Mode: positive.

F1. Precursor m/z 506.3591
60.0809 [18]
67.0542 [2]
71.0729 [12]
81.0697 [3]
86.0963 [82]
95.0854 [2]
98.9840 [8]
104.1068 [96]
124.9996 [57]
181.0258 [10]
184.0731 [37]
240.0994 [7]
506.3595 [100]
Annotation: C26H53NO6P+; most likely C26H52NO6P as [M+H]+. No structure assigned. Class: Glycerophospholipids. Estimated probability 0.94. Eluted at 7.5 min.
Assigned peaks: 506.3595 C26H53NO6P+ (precursor); 240.0994 C8H19NO5P+; 184.0731 C5H15NO4P+; 181.0258 C5H10O5P+; 124.9996 C2H6O4P+; 104.1068 C5H14NO+; 98.9840 H4O4P+; 86.0963 C5H12N+; 60.0809 C3H10N+

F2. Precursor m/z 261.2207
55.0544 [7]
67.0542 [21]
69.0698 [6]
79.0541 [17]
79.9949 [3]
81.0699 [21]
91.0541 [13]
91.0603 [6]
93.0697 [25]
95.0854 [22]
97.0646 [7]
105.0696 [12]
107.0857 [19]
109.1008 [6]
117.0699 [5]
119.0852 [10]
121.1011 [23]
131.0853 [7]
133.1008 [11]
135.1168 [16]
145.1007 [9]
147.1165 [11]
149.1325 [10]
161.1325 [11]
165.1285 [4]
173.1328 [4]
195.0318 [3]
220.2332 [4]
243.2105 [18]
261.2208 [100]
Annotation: The ion is C18H29O+. Estimated probability 1.00. Eluted at 7.6 min.
Assigned peaks: 261.2208 C18H29O+ (precursor); 243.2105 C18H27+ (loss of H2O); 173.1328 C13H17+ (loss of C5H12O); 161.1325 C12H17+; 149.1325 C11H17+; 147.1165 C11H15+; 145.1007 C11H13+; 135.1168 C10H15+; 133.1008 C10H13+; 131.0853 C10H11+; 121.1011 C9H13+; 119.0852 C9H11+; 117.0699 C9H9+; 109.1008 C8H13+; 107.0857 C8H11+; 105.0696 C8H9+; 97.0646 C6H9O+; 95.0854 C7H11+; 93.0697 C7H9+; 91.0541 C7H7+; 81.0699 C6H9+; 79.0541 C6H7+; 69.0698 C5H9+; 67.0542 C5H7+; 55.0544 C4H7+

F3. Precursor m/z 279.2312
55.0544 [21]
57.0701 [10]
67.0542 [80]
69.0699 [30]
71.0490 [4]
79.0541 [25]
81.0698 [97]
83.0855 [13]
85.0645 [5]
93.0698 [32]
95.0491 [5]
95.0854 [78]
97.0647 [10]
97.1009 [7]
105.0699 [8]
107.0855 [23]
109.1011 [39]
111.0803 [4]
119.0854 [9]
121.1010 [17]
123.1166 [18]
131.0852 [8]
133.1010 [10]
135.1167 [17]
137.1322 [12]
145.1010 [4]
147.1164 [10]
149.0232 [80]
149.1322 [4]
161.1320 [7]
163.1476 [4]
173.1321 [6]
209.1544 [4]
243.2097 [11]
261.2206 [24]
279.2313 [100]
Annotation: The ion is C18H31O2+. Class: Fatty Acyls. Possibly formed in the source. Estimated probability 1.00. Eluted at 7.6 min.
Assigned peaks: 279.2313 C18H31O2+ (precursor); 261.2206 C18H29O+ (loss of H2O); 243.2097 C18H27+ (loss of 2 H2O); 161.1320 C12H17+; 149.1322 C11H17+; 147.1164 C11H15+; 145.1010 C11H13+; 137.1322 C10H17+; 135.1167 C10H15+; 133.1010 C10H13+; 131.0852 C10H11+; 123.1166 C9H15+; 121.1010 C9H13+; 119.0854 C9H11+; 111.0803 C7H11O+; 109.1011 C8H13+; 107.0855 C8H11+; 105.0699 C8H9+; 97.1009 C7H13+; 97.0647 C6H9O+; 95.0854 C7H11+; 95.0491 C6H7O+; 93.0698 C7H9+; 85.0645 C5H9O+; 83.0855 C6H11+; 81.0698 C6H9+; 79.0541 C6H7+; 71.0490 C4H7O+; 69.0699 C5H9+; 67.0542 C5H7+; 57.0701 C4H9+; 55.0544 C4H7+

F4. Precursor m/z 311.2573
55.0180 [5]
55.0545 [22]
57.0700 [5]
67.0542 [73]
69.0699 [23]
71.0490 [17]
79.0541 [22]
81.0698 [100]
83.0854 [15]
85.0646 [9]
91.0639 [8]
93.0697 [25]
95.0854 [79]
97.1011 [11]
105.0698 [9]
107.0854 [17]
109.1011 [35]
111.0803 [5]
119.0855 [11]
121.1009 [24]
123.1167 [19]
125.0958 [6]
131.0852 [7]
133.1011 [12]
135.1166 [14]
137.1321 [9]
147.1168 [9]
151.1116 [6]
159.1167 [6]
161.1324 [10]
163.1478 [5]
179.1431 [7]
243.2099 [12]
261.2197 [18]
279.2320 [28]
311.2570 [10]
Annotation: The ion is C19H35O3+. Class: Fatty Acyls. Estimated probability 1.00. Eluted at 7.6 min.
Assigned peaks: 311.2570 C19H35O3+ (precursor); 279.2320 C18H31O2+ (loss of CH4O); 243.2099 C18H27+ (loss of CH8O3); 179.1431 C12H19O+; 163.1478 C12H19+; 161.1324 C12H17+; 159.1167 C12H15+; 151.1116 C10H15O+; 147.1168 C11H15+; 137.1321 C10H17+; 135.1166 C10H15+; 133.1011 C10H13+; 131.0852 C10H11+; 125.0958 C8H13O+; 123.1167 C9H15+; 121.1009 C9H13+; 119.0855 C9H11+; 111.0803 C7H11O+; 109.1011 C8H13+; 107.0854 C8H11+; 105.0698 C8H9+; 97.1011 C7H13+; 95.0854 C7H11+; 93.0697 C7H9+; 85.0646 C5H9O+; 83.0854 C6H11+; 81.0698 C6H9+; 79.0541 C6H7+; 71.0490 C4H7O+; 69.0699 C5H9+; 67.0542 C5H7+; 57.0700 C4H9+; 55.0545 C4H7+; 55.0180 C3H3O+

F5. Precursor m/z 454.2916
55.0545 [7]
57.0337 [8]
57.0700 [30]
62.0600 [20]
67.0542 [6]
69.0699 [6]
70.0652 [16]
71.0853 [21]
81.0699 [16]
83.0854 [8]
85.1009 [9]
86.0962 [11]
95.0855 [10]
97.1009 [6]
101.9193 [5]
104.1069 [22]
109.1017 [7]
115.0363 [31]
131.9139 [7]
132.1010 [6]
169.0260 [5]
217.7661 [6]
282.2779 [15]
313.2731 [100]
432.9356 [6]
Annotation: LPE 16:0, C21H44NO7P, [M+H]+; lysophosphatidylethanolamine by its class-specific fragments. Eluted at 7.6 min.
Assigned peaks: 313.2731 C19H37O3+; 282.2779 C18H36NO+; 169.0260 C4H10O5P+; 132.1010 C6H14NO2+; 109.1017 C8H13+; 97.1009 C7H13+; 95.0855 C7H11+; 85.1009 C6H13+; 83.0854 C6H11+; 81.0699 C6H9+; 71.0853 C5H11+; 70.0652 C4H8N+; 69.0699 C5H9+; 67.0542 C5H7+; 62.0600 C2H8NO+; 57.0700 C4H9+; 57.0337 C3H5O+; 55.0545 C4H7+

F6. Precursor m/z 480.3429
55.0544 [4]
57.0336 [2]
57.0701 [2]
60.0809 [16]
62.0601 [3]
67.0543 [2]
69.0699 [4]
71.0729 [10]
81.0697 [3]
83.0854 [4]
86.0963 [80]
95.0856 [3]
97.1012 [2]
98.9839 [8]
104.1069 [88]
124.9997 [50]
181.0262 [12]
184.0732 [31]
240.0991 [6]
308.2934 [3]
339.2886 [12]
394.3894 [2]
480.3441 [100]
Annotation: The ion is C24H51NO6P+. Class: Glycerophospholipids. Estimated probability 1.00. Eluted at 7.6 min.
Assigned peaks: 480.3441 C24H51NO6P+ (precursor); 339.2886 C21H39O3+; 240.0991 C8H19NO5P+; 184.0732 C5H15NO4P+; 181.0262 C5H10O5P+; 124.9997 C2H6O4P+; 104.1069 C5H14NO+; 98.9839 H4O4P+; 86.0963 C5H12N+; 83.0854 C6H11+; 69.0699 C5H9+; 60.0809 C3H10N+; 55.0544 C4H7+

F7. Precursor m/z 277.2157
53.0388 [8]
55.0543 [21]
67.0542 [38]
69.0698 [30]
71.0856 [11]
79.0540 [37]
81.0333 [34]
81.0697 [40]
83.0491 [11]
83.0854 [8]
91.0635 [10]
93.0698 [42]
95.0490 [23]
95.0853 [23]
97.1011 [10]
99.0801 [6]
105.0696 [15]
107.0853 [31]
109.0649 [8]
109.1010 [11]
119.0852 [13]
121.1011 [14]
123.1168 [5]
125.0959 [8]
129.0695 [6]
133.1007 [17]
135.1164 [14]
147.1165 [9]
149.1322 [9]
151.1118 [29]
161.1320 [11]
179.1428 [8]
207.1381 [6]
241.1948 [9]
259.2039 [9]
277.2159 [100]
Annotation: The ion is C18H29O2+. Estimated probability 1.00. Eluted at 7.6 min.
Assigned peaks: 277.2159 C18H29O2+ (precursor); 241.1948 C18H25+ (loss of 2 H2O); 207.1381 C13H19O2+ (loss of C5H10); 179.1428 C12H19O+ (loss of C6H10O); 161.1320 C12H17+; 151.1118 C10H15O+; 149.1322 C11H17+; 147.1165 C11H15+; 135.1164 C10H15+; 133.1007 C10H13+; 129.0695 C10H9+; 125.0959 C8H13O+; 123.1168 C9H15+; 121.1011 C9H13+; 119.0852 C9H11+; 109.1010 C8H13+; 109.0649 C7H9O+; 107.0853 C8H11+; 105.0696 C8H9+; 99.0801 C6H11O+; 97.1011 C7H13+; 95.0853 C7H11+; 95.0490 C6H7O+; 93.0698 C7H9+; 83.0854 C6H11+; 83.0491 C5H7O+; 81.0697 C6H9+; 81.0333 C5H5O+; 79.0540 C6H7+; 71.0856 C5H11+; 69.0698 C5H9+; 67.0542 C5H7+; 55.0543 C4H7+; 53.0388 C4H5+

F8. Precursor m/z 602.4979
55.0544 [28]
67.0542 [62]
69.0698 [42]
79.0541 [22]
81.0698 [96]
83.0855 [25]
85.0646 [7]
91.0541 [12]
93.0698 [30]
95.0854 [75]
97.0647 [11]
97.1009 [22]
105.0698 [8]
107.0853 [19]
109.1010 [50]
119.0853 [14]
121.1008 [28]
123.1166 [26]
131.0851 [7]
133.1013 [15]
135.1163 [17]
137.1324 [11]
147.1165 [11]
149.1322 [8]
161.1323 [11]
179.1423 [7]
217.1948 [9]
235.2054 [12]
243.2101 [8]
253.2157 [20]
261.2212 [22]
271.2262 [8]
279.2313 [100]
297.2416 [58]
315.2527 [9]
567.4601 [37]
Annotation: The ion is C34H68NO7+. Estimated probability 0.94. Eluted at 7.6 min.
Assigned peaks: 567.4601 C34H63O6+ (loss of H2O + NH3); 315.2527 C18H35O4+; 297.2416 C18H33O3+; 279.2313 C18H31O2+; 271.2262 C16H31O3+; 261.2212 C18H29O+; 253.2157 C16H29O2+; 243.2101 C18H27+; 235.2054 C16H27O+; 217.1948 C16H25+; 179.1423 C12H19O+; 161.1323 C12H17+; 149.1322 C11H17+; 147.1165 C11H15+; 137.1324 C10H17+; 135.1163 C10H15+; 133.1013 C10H13+; 131.0851 C10H11+; 123.1166 C9H15+; 121.1008 C9H13+; 119.0853 C9H11+; 109.1010 C8H13+; 107.0853 C8H11+; 105.0698 C8H9+; 97.1009 C7H13+; 97.0647 C6H9O+; 95.0854 C7H11+; 93.0698 C7H9+; 91.0541 C7H7+; 85.0646 C5H9O+; 83.0855 C6H11+; 81.0698 C6H9+; 79.0541 C6H7+; 69.0698 C5H9+; 67.0542 C5H7+; 55.0544 C4H7+

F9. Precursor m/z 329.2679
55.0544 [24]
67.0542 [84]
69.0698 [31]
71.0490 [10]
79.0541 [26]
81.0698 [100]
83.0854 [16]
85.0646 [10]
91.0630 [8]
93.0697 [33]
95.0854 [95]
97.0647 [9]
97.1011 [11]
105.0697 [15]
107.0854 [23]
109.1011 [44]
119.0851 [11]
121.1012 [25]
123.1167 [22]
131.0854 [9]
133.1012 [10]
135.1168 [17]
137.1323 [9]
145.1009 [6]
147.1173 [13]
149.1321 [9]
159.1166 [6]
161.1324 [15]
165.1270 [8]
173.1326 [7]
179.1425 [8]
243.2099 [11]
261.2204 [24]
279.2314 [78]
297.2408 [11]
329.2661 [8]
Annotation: C19H37O4+; most likely C19H36O4 as [M+H]+. No structure assigned. Estimated probability 0.87. Eluted at 7.6 min.
Assigned peaks: 329.2661 C19H37O4+ (precursor); 297.2408 C18H33O3+ (loss of CH4O); 279.2314 C18H31O2+ (loss of CH6O2); 261.2204 C18H29O+ (loss of CH8O3); 243.2099 C18H27+ (loss of CH10O4); 179.1425 C12H19O+; 173.1326 C13H17+; 165.1270 C11H17O+; 161.1324 C12H17+; 159.1166 C12H15+; 149.1321 C11H17+; 147.1173 C11H15+; 145.1009 C11H13+; 137.1323 C10H17+; 135.1168 C10H15+; 133.1012 C10H13+; 131.0854 C10H11+; 123.1167 C9H15+; 121.1012 C9H13+; 119.0851 C9H11+; 109.1011 C8H13+; 107.0854 C8H11+; 105.0697 C8H9+; 97.1011 C7H13+; 97.0647 C6H9O+; 95.0854 C7H11+; 93.0697 C7H9+; 85.0646 C5H9O+; 83.0854 C6H11+; 81.0698 C6H9+; 79.0541 C6H7+; 71.0490 C4H7O+; 69.0698 C5H9+; 67.0542 C5H7+; 55.0544 C4H7+

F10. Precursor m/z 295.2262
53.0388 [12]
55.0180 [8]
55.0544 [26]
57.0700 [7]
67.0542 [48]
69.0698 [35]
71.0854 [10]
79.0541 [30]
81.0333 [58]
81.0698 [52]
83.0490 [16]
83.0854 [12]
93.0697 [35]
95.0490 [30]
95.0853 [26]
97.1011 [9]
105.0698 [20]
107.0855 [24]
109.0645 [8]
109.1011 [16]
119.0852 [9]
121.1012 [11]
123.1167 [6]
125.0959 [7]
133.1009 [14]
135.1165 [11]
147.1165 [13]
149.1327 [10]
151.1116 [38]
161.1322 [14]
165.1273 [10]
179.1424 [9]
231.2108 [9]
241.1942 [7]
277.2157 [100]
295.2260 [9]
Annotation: The ion is C18H31O3+. Estimated probability 1.00. Eluted at 7.6 min.
Assigned peaks: 295.2260 C18H31O3+ (precursor); 277.2157 C18H29O2+ (loss of H2O); 241.1942 C18H25+ (loss of 3 H2O); 231.2108 C17H27+ (loss of CH2O2 + H2O); 179.1424 C12H19O+; 165.1273 C11H17O+; 161.1322 C12H17+; 151.1116 C10H15O+; 149.1327 C11H17+; 147.1165 C11H15+; 135.1165 C10H15+; 133.1009 C10H13+; 125.0959 C8H13O+; 123.1167 C9H15+; 121.1012 C9H13+; 119.0852 C9H11+; 109.1011 C8H13+; 109.0645 C7H9O+; 107.0855 C8H11+; 105.0698 C8H9+; 97.1011 C7H13+; 95.0853 C7H11+; 95.0490 C6H7O+; 93.0697 C7H9+; 83.0854 C6H11+; 83.0490 C5H7O+; 81.0698 C6H9+; 81.0333 C5H5O+; 79.0541 C6H7+; 71.0854 C5H11+; 69.0698 C5H9+; 67.0542 C5H7+; 57.0700 C4H9+; 55.0544 C4H7+; 55.0180 C3H3O+; 53.0388 C4H5+

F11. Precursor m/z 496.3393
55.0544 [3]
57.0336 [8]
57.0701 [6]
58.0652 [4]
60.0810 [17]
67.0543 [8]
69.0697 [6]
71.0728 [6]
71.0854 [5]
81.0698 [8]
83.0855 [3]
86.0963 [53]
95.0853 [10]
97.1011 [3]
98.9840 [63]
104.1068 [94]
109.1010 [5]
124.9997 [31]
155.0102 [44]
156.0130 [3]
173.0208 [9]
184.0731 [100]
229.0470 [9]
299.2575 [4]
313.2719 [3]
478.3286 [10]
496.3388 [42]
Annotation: [M+H]+ of LPC 16:0, C24H50NO7P (rule-based lipid annotation). Eluted at 7.6 min.
Assigned peaks: 496.3388 C24H51NO7P+ (precursor); 478.3286 C24H49NO6P+ (loss of H2O); 229.0470 C6H14O7P+; 184.0731 C5H15NO4P+; 173.0208 C3H10O6P+; 155.0102 C3H8O5P+; 124.9997 C2H6O4P+; 109.1010 C8H13+; 104.1068 C5H14NO+; 98.9840 H4O4P+; 95.0853 C7H11+; 86.0963 C5H12N+; 81.0698 C6H9+; 71.0854 C5H11+; 69.0697 C5H9+; 67.0543 C5H7+; 60.0810 C3H10N+; 58.0652 C3H8N+; 57.0701 C4H9+; 57.0336 C3H5O+

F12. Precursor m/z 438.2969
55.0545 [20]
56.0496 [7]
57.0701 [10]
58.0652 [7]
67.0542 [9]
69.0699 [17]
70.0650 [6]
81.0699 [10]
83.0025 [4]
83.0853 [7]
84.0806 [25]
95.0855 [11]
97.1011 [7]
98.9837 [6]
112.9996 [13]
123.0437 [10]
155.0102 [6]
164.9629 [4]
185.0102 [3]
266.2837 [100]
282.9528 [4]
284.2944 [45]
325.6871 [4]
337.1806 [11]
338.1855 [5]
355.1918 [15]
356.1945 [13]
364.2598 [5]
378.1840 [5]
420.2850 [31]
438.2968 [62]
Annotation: Level 3: C21H44NO6P | [M+H]+ | LPE O-16:1 or isomer. Class: ether lysophosphatidylethanolamine. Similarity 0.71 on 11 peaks. Eluted at 7.6 min.
Assigned peaks: 438.2968 C21H45NO6P+ (precursor); 420.2850 C21H43NO5P+ (loss of H2O); 364.2598 C18H39NO4P+ (loss of C3H6O2); 284.2944 C18H38NO+; 266.2837 C18H36N+; 155.0102 C3H8O5P+; 98.9837 H4O4P+; 97.1011 C7H13+; 95.0855 C7H11+; 84.0806 C5H10N+; 83.0853 C6H11+; 81.0699 C6H9+

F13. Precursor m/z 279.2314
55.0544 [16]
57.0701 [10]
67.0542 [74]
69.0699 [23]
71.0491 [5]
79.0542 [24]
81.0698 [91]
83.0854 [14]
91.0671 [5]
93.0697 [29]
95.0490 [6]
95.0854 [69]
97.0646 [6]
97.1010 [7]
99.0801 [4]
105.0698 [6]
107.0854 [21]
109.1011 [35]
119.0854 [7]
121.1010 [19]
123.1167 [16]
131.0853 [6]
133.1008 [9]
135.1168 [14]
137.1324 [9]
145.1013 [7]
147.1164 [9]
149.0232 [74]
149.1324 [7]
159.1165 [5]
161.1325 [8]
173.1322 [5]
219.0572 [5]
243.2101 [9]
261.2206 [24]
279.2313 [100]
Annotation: The ion is C18H31O2+. Class: Fatty Acyls. Possibly formed in the source. Estimated probability 1.00. Eluted at 7.6 min.
Assigned peaks: 279.2313 C18H31O2+ (precursor); 261.2206 C18H29O+ (loss of H2O); 243.2101 C18H27+ (loss of 2 H2O); 161.1325 C12H17+; 149.1324 C11H17+; 147.1164 C11H15+; 145.1013 C11H13+; 137.1324 C10H17+; 135.1168 C10H15+; 133.1008 C10H13+; 131.0853 C10H11+; 123.1167 C9H15+; 121.1010 C9H13+; 119.0854 C9H11+; 109.1011 C8H13+; 107.0854 C8H11+; 105.0698 C8H9+; 99.0801 C6H11O+; 97.1010 C7H13+; 97.0646 C6H9O+; 95.0854 C7H11+; 95.0490 C6H7O+; 93.0697 C7H9+; 83.0854 C6H11+; 81.0698 C6H9+; 79.0542 C6H7+; 71.0491 C4H7O+; 69.0699 C5H9+; 67.0542 C5H7+; 57.0701 C4H9+; 55.0544 C4H7+

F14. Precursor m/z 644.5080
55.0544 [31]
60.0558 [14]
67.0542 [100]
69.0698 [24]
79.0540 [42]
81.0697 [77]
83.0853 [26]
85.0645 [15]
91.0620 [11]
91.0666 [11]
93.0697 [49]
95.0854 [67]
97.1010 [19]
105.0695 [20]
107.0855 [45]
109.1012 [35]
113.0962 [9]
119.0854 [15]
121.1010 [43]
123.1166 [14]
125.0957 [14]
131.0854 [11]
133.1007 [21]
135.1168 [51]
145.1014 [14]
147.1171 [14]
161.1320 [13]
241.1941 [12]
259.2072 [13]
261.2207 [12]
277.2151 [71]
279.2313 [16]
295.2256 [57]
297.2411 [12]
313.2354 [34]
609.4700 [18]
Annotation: C36H70NO8+; most likely C36H66O8 as [M+NH4]+. No structure assigned. Class: Fatty Acyls. Estimated probability 0.95. Eluted at 7.6 min.
Assigned peaks: 609.4700 C36H65O7+ (loss of H2O + NH3); 297.2411 C18H33O3+; 295.2256 C18H31O3+; 279.2313 C18H31O2+; 277.2151 C18H29O2+; 261.2207 C18H29O+; 241.1941 C18H25+; 161.1320 C12H17+; 147.1171 C11H15+; 145.1014 C11H13+; 135.1168 C10H15+; 133.1007 C10H13+; 131.0854 C10H11+; 125.0957 C8H13O+; 123.1166 C9H15+; 121.1010 C9H13+; 119.0854 C9H11+; 113.0962 C7H13O+; 109.1012 C8H13+; 107.0855 C8H11+; 105.0695 C8H9+; 97.1010 C7H13+; 95.0854 C7H11+; 93.0697 C7H9+; 85.0645 C5H9O+; 83.0853 C6H11+; 81.0697 C6H9+; 79.0540 C6H7+; 69.0698 C5H9+; 67.0542 C5H7+; 55.0544 C4H7+

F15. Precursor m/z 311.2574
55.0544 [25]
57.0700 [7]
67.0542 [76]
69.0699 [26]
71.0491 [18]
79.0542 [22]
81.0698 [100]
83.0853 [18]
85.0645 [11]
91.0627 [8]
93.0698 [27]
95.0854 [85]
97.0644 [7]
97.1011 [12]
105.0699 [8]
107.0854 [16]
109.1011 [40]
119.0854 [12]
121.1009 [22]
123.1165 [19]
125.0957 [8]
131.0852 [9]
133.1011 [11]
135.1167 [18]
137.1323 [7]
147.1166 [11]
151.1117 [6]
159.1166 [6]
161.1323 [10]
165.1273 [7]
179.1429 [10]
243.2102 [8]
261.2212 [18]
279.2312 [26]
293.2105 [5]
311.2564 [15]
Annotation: The ion is C19H35O3+. Class: Fatty Acyls. Estimated probability 1.00. Eluted at 7.6 min.
Assigned peaks: 311.2564 C19H35O3+ (precursor); 279.2312 C18H31O2+ (loss of CH4O); 261.2212 C18H29O+ (loss of CH6O2); 243.2102 C18H27+ (loss of CH8O3); 179.1429 C12H19O+; 165.1273 C11H17O+; 161.1323 C12H17+; 159.1166 C12H15+; 151.1117 C10H15O+; 147.1166 C11H15+; 137.1323 C10H17+; 135.1167 C10H15+; 133.1011 C10H13+; 131.0852 C10H11+; 125.0957 C8H13O+; 123.1165 C9H15+; 121.1009 C9H13+; 119.0854 C9H11+; 109.1011 C8H13+; 107.0854 C8H11+; 105.0699 C8H9+; 97.1011 C7H13+; 97.0644 C6H9O+; 95.0854 C7H11+; 93.0698 C7H9+; 85.0645 C5H9O+; 83.0853 C6H11+; 81.0698 C6H9+; 79.0542 C6H7+; 71.0491 C4H7O+; 69.0699 C5H9+; 67.0542 C5H7+; 57.0700 C4H9+; 55.0544 C4H7+

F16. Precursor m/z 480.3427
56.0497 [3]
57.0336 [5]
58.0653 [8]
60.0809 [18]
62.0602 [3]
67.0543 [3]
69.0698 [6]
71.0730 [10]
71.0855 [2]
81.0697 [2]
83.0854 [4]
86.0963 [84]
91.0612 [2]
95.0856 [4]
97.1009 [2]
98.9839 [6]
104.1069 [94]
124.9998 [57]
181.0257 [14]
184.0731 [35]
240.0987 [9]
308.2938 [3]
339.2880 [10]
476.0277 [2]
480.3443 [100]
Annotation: The ion is C24H51NO6P+. Class: Glycerophospholipids. Estimated probability 1.00. Eluted at 7.6 min.
Assigned peaks: 480.3443 C24H51NO6P+ (precursor); 339.2880 C21H39O3+; 240.0987 C8H19NO5P+; 184.0731 C5H15NO4P+; 181.0257 C5H10O5P+; 124.9998 C2H6O4P+; 104.1069 C5H14NO+; 98.9839 H4O4P+; 95.0856 C7H11+; 86.0963 C5H12N+; 83.0854 C6H11+; 69.0698 C5H9+; 60.0809 C3H10N+; 58.0653 C3H8N+; 57.0336 C3H5O+

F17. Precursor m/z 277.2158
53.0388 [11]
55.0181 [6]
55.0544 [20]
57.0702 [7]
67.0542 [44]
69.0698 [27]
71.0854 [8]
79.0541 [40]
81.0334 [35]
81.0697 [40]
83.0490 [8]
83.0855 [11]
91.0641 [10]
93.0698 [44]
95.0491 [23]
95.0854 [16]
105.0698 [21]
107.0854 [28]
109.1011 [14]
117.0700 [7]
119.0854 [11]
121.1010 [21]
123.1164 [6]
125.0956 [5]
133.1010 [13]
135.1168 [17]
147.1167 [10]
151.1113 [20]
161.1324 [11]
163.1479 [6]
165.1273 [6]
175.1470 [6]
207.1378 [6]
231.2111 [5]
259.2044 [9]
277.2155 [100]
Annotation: The ion is C18H29O2+. Estimated probability 1.00. Eluted at 7.6 min.
Assigned peaks: 277.2155 C18H29O2+ (precursor); 259.2044 C18H27O+ (loss of H2O); 231.2111 C17H27+ (loss of CH2O2); 207.1378 C13H19O2+ (loss of C5H10); 175.1470 C13H19+; 165.1273 C11H17O+; 163.1479 C12H19+; 161.1324 C12H17+; 151.1113 C10H15O+; 147.1167 C11H15+; 135.1168 C10H15+; 133.1010 C10H13+; 125.0956 C8H13O+; 123.1164 C9H15+; 121.1010 C9H13+; 119.0854 C9H11+; 117.0700 C9H9+; 109.1011 C8H13+; 107.0854 C8H11+; 105.0698 C8H9+; 95.0854 C7H11+; 95.0491 C6H7O+; 93.0698 C7H9+; 83.0855 C6H11+; 83.0490 C5H7O+; 81.0697 C6H9+; 81.0334 C5H5O+; 79.0541 C6H7+; 71.0854 C5H11+; 69.0698 C5H9+; 67.0542 C5H7+; 57.0702 C4H9+; 55.0544 C4H7+; 55.0181 C3H3O+; 53.0388 C4H5+

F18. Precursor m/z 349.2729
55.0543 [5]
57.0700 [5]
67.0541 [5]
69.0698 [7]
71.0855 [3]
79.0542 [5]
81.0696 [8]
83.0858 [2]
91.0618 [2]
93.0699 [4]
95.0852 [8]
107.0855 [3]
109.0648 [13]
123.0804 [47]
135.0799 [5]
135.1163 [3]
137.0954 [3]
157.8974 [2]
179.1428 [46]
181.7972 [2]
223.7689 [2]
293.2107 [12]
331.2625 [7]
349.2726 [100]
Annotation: The ion is C22H37O3+. Class: Fatty Acyls. Estimated probability 1.00. Eluted at 7.6 min.
Assigned peaks: 349.2726 C22H37O3+ (precursor); 331.2625 C22H35O2+ (loss of H2O); 293.2107 C18H29O3+ (loss of C4H8); 179.1428 C12H19O+; 137.0954 C9H13O+; 135.1163 C10H15+; 135.0799 C9H11O+; 123.0804 C8H11O+; 109.0648 C7H9O+; 107.0855 C8H11+; 95.0852 C7H11+; 93.0699 C7H9+; 83.0858 C6H11+; 81.0696 C6H9+; 79.0542 C6H7+; 71.0855 C5H11+; 69.0698 C5H9+; 67.0541 C5H7+; 57.0700 C4H9+; 55.0543 C4H7+

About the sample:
Organism: Mus musculus
Acquired on: Q Exactive
Material: feces
Extract: 70% methanol
Genotype: heterozygous Baat knockout
Data set: BAAT knockout mouse metabolome
